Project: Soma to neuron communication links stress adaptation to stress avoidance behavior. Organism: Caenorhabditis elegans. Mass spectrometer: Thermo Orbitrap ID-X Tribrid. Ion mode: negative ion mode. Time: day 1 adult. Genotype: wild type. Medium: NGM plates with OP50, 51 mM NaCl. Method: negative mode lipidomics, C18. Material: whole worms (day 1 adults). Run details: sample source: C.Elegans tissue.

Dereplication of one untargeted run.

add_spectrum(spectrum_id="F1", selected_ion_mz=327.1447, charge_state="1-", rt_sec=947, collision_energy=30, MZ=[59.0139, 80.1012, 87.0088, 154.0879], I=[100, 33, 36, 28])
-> Composition C16H23O7-; not identified further.
Peak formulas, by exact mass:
87.0088: C3H3O3-
59.0139: C2H3O2-

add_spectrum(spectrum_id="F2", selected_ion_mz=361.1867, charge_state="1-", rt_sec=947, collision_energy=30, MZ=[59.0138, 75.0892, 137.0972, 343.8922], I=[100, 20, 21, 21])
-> Composition C17H29O8-; not identified further.
Peak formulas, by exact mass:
137.0972: C9H13O-
59.0138: C2H3O2-

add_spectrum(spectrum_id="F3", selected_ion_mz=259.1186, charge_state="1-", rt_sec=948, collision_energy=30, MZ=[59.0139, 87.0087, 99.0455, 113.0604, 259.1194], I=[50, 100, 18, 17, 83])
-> Composition C12H19O6-; not identified further.
Peak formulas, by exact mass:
259.1194: precursor
113.0604: C6H9O2- (loss of C6H10O4)
99.0455: C5H7O2- (loss of C7H12O4)
87.0087: C3H3O3- (loss of C9H16O3)
59.0139: C2H3O2-

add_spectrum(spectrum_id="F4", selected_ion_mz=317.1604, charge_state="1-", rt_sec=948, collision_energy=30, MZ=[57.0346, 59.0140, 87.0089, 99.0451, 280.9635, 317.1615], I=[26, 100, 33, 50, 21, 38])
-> Composition C15H25O7-; not identified further.
Peak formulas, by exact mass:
317.1615: precursor
99.0451: C5H7O2-
87.0089: C3H3O3-
59.0140: C2H3O2-
57.0346: C3H5O-

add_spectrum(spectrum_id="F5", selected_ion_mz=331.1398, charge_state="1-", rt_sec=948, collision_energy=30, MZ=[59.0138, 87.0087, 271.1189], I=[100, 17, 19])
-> Composition C15H23O8-; not identified further.
Peak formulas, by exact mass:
271.1189: C13H19O6- (loss of C2H4O2)
87.0087: C3H3O3-
59.0138: C2H3O2-

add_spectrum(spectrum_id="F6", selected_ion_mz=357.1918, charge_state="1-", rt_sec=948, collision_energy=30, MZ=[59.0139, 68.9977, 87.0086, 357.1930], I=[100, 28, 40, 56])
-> Composition C18H29O7-; not identified further.
Peak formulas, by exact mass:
357.1930: precursor
87.0086: C3H3O3-
68.9977: C3HO2-
59.0139: C2H3O2-

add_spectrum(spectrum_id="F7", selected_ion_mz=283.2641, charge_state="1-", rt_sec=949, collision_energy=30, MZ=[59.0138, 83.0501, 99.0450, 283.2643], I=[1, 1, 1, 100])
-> Composition C18H35O2-; not identified further. May be an in-source fragment.
Peak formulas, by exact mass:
283.2643: precursor
99.0450: C5H7O2- (loss of C13H28)
83.0501: C5H7O-
59.0138: C2H3O2-

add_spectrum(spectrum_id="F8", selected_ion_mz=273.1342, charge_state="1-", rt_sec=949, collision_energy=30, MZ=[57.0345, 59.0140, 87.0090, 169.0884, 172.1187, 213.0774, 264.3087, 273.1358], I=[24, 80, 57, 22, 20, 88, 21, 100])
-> Composition C13H21O6-; not identified further.
Peak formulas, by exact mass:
273.1358: precursor
213.0774: C10H13O5- (loss of C3H8O)
87.0090: C3H3O3- (loss of C10H18O3)
59.0140: C2H3O2-
57.0345: C3H5O-

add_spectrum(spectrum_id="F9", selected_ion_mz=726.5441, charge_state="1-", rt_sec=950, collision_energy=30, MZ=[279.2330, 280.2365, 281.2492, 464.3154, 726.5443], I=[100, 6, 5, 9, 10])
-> Likely formula C41H78NO7P ([M-H]-, ion C41H77NO7P-).
Peak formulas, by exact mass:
726.5443: precursor
464.3154: C23H47NO6P-
281.2492: C18H33O2-
279.2330: C18H31O2-

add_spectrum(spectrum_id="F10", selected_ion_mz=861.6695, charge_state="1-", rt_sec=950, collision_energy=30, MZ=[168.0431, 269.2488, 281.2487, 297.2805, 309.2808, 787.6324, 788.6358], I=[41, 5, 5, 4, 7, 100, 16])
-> Lipid SM 40:1;O3 (C45H91N2O7P, [M+CH3COO]-); chains and positions are not fixed.
Peak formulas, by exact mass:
787.6324: C44H88N2O7P- (loss of C3H6O2)
309.2808: C20H37O2-
297.2805: C19H37O2-
281.2487: C18H33O2-
269.2488: C17H33O2-
168.0431: C4H11NO4P-

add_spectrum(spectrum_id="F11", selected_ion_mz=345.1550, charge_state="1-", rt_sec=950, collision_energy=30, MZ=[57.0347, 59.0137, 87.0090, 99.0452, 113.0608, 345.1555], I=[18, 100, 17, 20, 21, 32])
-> Composition C16H25O8-; not identified further.
Peak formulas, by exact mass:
345.1555: precursor
113.0608: C6H9O2-
99.0452: C5H7O2-
87.0090: C3H3O3-
59.0137: C2H3O2-
57.0347: C3H5O-

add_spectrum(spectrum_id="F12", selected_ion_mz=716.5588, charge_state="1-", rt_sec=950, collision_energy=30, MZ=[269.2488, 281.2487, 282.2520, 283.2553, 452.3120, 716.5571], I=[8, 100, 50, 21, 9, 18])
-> Likely formula C40H80NO7P ([M-H]-, ion C40H79NO7P-).
Peak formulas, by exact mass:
716.5571: precursor
281.2487: C18H33O2-
269.2488: C17H33O2-

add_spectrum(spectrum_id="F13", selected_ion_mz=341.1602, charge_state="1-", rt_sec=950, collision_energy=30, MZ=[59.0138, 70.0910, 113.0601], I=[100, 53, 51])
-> Composition C17H25O7-; not identified further.
Peak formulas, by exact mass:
113.0601: C6H9O2-
59.0138: C2H3O2-

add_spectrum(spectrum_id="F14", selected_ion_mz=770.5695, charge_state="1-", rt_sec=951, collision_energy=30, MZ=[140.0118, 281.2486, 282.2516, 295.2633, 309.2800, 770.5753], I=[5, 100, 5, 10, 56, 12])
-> phosphatidylethanolamine; PE 18:1_20:1; C43H82NO8P; [M-H]-. Chain lengths come from the fragments; sn-positions and double-bond positions are open.
Peak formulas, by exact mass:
770.5753: precursor
309.2800: C20H37O2-
281.2486: C18H33O2-
140.0118: C2H7NO4P-

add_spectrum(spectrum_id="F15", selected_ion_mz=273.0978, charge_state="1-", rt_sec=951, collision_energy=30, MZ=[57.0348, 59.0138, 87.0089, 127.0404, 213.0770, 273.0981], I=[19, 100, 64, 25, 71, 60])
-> Composition C12H17O7-; not identified further.
Peak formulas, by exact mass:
273.0981: precursor
213.0770: C10H13O5- (loss of C2H4O2)
127.0404: C6H7O3- (loss of C6H10O4)
87.0089: C3H3O3- (loss of C9H14O4)
59.0138: C2H3O2-
57.0348: C3H5O-

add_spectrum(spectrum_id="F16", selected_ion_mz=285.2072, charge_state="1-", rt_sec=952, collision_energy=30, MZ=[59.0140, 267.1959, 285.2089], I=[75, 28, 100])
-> Composition C16H29O4-; not identified further.
Peak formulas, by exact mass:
285.2089: precursor
267.1959: C16H27O3- (loss of H2O)
59.0140: C2H3O2-

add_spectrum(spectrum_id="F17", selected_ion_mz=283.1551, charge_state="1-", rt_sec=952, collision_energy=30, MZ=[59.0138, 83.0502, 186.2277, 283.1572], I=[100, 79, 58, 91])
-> Composition C15H23O5-; not identified further.
Peak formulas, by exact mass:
283.1572: precursor
83.0502: C5H7O-
59.0138: C2H3O2-

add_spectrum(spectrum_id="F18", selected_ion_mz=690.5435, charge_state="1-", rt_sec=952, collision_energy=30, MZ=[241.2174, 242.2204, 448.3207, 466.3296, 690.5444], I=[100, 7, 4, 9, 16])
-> Composition C38H77NO7P-; not identified further.
Peak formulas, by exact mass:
690.5444: precursor
466.3296: C23H49NO6P-
448.3207: C23H47NO5P-
241.2174: C15H29O2-

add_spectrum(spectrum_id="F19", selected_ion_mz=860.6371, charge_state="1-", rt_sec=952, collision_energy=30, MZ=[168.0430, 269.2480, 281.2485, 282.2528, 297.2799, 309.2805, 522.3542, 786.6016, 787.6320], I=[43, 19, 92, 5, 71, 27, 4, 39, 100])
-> Lipid: PC 18:1_19:0 (C45H88NO8P, [M+CH3COO]-). Double-bond positions are not determined.
Peak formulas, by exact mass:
786.6016: C44H85NO8P- (loss of C3H6O2)
309.2805: C20H37O2-
297.2799: C19H37O2-
281.2485: C18H33O2-
269.2480: C17H33O2-
168.0430: C4H11NO4P-

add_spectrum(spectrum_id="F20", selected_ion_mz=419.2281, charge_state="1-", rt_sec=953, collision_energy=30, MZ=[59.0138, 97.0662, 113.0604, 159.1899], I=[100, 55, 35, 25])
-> Composition C20H35O9-; not identified further.
Peak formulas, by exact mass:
113.0604: C6H9O2-
97.0662: C6H9O-
59.0138: C2H3O2-

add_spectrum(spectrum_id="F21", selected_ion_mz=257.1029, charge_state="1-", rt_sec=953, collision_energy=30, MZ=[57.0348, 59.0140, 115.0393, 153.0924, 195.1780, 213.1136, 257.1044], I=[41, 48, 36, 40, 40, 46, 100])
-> Composition C12H17O6-; not identified further.
Peak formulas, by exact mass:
257.1044: precursor
213.1136: C11H17O4- (loss of CO2)
153.0924: C9H13O2- (loss of C3H4O4)
115.0393: C5H7O3- (loss of C7H10O3)
59.0140: C2H3O2- (loss of C10H14O4)
57.0348: C3H5O-

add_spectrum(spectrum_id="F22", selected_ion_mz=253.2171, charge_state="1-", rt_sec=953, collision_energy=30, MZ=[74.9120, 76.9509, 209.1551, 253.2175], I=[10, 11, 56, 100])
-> Composition C16H29O2-; not identified further. May be an in-source fragment.
Peak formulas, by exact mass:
253.2175: precursor
209.1551: C13H21O2- (loss of C3H8)

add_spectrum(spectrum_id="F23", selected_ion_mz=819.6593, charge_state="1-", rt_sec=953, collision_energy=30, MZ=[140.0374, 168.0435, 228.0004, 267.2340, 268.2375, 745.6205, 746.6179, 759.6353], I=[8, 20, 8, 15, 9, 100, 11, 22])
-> Lipid: SM 39:0;O2 (C44H91N2O6P, [M+HCOO]-). Only the total of carbons and double bonds is known.
Peak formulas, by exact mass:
168.0435: C4H11NO4P-

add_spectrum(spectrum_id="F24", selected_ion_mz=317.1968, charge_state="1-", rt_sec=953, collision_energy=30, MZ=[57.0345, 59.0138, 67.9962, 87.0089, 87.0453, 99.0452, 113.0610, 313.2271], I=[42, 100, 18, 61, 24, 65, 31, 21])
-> Composition C16H29O6-; not identified further.
Peak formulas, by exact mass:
113.0610: C6H9O2-
99.0452: C5H7O2-
87.0453: C4H7O2-
87.0089: C3H3O3-
59.0138: C2H3O2-
57.0345: C3H5O-

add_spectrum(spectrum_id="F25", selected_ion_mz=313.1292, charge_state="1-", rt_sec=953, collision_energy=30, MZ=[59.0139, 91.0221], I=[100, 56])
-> Composition C15H21O7-; not identified further. This ion alone may not settle the call.
Peak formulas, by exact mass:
59.0139: C2H3O2-

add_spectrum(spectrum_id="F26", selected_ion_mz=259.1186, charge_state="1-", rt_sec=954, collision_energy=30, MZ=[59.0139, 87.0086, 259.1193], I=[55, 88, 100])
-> Composition C12H19O6-; not identified further.
Peak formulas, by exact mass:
259.1193: precursor
87.0086: C3H3O3- (loss of C9H16O3)
59.0139: C2H3O2-

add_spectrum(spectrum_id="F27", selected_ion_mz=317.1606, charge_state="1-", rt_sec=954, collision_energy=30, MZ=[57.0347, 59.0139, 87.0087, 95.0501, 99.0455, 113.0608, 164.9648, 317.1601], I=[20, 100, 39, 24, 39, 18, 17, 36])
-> Composition C15H25O7-; not identified further.
Peak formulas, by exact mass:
317.1601: precursor
113.0608: C6H9O2-
99.0455: C5H7O2-
95.0501: C6H7O-
87.0087: C3H3O3-
59.0139: C2H3O2-
57.0347: C3H5O-

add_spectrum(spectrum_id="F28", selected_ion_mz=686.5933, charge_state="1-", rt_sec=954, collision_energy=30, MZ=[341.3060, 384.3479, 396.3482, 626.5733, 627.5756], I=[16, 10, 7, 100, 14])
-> Composition C40H80NO7-; not identified further.
Peak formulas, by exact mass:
626.5733: C38H76NO5- (loss of C2H4O2)
396.3482: C24H46NO3-
384.3479: C23H46NO3-
341.3060: C21H41O3-

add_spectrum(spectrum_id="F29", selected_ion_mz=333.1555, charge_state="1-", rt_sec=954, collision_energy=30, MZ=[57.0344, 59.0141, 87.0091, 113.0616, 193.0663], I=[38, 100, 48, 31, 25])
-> Composition C15H25O8-; not identified further.
Peak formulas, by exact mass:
113.0616: C6H9O2-
87.0091: C3H3O3-
59.0141: C2H3O2-
57.0344: C3H5O-

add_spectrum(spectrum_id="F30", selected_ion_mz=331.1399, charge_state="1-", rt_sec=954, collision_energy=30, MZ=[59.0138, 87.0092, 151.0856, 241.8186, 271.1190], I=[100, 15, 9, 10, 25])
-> Composition C15H23O8-; not identified further.
Peak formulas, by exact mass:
271.1190: C13H19O6- (loss of C2H4O2)
87.0092: C3H3O3-
59.0138: C2H3O2-
